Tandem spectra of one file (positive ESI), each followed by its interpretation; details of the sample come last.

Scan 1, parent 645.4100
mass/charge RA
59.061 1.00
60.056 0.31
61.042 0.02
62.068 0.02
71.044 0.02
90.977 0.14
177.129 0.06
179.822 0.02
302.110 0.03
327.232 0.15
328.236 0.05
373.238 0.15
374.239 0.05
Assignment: Composition C36H57N2O8+; not identified further. Another ion of the same compound would help confirm this. Estimated probability 0.94. It comes off at 6.5 min.
Peaks: 59.061 C2H7N2+; 327.232 C22H31O2+; 373.238 C23H33O4+

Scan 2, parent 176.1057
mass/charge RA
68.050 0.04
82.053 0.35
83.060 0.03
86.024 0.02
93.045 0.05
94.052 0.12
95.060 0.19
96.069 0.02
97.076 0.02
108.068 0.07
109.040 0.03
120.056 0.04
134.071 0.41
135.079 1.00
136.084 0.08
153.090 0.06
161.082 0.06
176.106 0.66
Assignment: No annotation. It comes off at 6.6 min.

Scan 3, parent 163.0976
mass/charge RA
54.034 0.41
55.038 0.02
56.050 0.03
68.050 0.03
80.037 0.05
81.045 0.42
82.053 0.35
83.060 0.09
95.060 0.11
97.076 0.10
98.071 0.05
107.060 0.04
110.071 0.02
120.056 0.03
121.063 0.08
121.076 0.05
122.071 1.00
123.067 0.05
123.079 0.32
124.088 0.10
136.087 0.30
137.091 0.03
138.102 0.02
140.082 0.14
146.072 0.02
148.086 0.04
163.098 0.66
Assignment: Composition C8H11N4+; not identified further. Estimated probability 1.00. It comes off at 6.6 min.
Peaks: 54.034 C3H4N+ (C5H7N3 lost); 81.045 C4H5N2+ (C4H6N2 lost); 83.060 C4H7N2+ (C4H4N2 lost); 95.060 C5H7N2+ (C3H4N2 lost); 97.076 C5H9N2+ (C3H2N2 lost); 98.071 C4H8N3+ (C4H3N lost); 121.076 C7H9N2+ (CH2N2 lost); 122.071 C6H8N3+ (C2H3N lost); 123.067 C5H7N4+ (C3H4 lost); 124.088 C6H10N3+ (C2HN lost); 136.087 C7H10N3+ (HCN lost); 163.098 precursor

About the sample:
MS platform: Q Exactive
Preparation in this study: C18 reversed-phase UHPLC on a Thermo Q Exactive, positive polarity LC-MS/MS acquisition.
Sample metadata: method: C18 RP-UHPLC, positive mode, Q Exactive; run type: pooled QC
Dataset: ONR HumanStudy
